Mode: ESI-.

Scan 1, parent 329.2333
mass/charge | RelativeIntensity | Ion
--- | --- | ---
175.0863 | 150 | 
87.0087 | 289 | C3H3O3-
59.0138 | 999 | C2H3O2-
ID: The ion is C18H33O5-. Elutes at 2.7 min. CE 30.

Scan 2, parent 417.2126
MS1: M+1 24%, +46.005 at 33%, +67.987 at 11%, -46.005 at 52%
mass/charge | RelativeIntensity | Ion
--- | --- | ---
357.1945 | 251 | 
324.3293 | 162 | 
241.2811 | 170 | 
124.8441 | 150 | 
99.0459 | 217 | C5H7O2-
87.0084 | 230 | C3H3O3-
59.0138 | 999 | C2H3O2-
ID: The ion is C20H33O9-. Elutes at 2.7 min. CE 30.

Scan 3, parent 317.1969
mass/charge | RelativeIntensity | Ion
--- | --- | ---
317.2009 | 287 | 
257.1038 | 160 | 
234.9758 | 137 | 
113.0606 | 215 | C6H9O2-
100.8702 | 114 | 
99.0452 | 589 | C5H7O2-
97.0665 | 128 | C6H9O-
87.0087 | 361 | C3H3O3-
59.0138 | 999 | C2H3O2-
57.0348 | 195 | C3H5O-
ID: The ion is C16H29O6-. Elutes at 2.8 min. CE 30.

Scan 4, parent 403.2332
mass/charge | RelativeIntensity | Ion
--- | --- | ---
130.0732 | 159 | 
113.0612 | 157 | C6H9O2-
97.0661 | 157 | C6H9O-
59.0137 | 999 | C2H3O2-
ID: The ion is C20H35O8-. Elutes at 2.8 min. CE 30.

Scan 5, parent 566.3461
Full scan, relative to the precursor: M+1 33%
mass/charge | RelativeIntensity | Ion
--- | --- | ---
493.3141 | 40 | 
492.3099 | 533 | C24H47NO7P- (loss of C3H6O2)
268.2381 | 46 | 
267.2330 | 999 | C17H31O2-
267.2038 | 17 | 
242.0809 | 24 | 
224.0696 | 104 | C7H15NO5P-
112.9857 | 16 | 
61.9883 | 11 | 
ID: The ion is C27H53NO9P-. Class: Glycerophospholipids. Elutes at 2.8 min. CE 30.

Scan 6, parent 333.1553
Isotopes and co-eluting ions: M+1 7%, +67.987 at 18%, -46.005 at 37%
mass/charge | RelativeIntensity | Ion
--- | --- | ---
158.8095 | 233 | 
113.0608 | 310 | C6H9O2-
87.0091 | 389 | C3H3O3-
59.0140 | 999 | C2H3O2-
57.0346 | 216 | C3H5O-
ID: Tentative composition C15H25O8-. Elutes at 2.8 min. CE 30.

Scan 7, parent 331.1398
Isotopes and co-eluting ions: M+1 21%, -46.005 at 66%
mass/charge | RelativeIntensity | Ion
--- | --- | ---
271.1189 | 132 | C13H19O6- (loss of C2H4O2)
257.1385 | 70 | C13H21O5- (loss of C2H2O3)
251.1737 | 67 | 
233.2956 | 70 | 
210.7959 | 58 | 
196.8875 | 67 | 
190.1284 | 62 | 
99.0458 | 69 | C5H7O2-
87.0091 | 132 | C3H3O3-
70.9490 | 59 | 
59.0139 | 999 | C2H3O2-
ID: The ion is C15H23O8-. Elutes at 2.8 min. CE 30.

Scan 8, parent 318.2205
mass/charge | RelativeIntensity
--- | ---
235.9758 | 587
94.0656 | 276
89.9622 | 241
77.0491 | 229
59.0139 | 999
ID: Not annotated. Elutes at 2.8 min. CE 30.

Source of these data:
Sample origin: Caenorhabditis elegans
Mass spectrometer: Thermo Orbitrap ID-X Tribrid
Run details: time: day 1 adult; method: negative mode lipidomics, C18; medium: NGM plates with OP50, 51 mM NaCl; genotype: osm-8(dr170) ptr-23(dr180) double mutant; material: whole worms (day 1 adults); sample source: C.Elegans tissue
Dataset: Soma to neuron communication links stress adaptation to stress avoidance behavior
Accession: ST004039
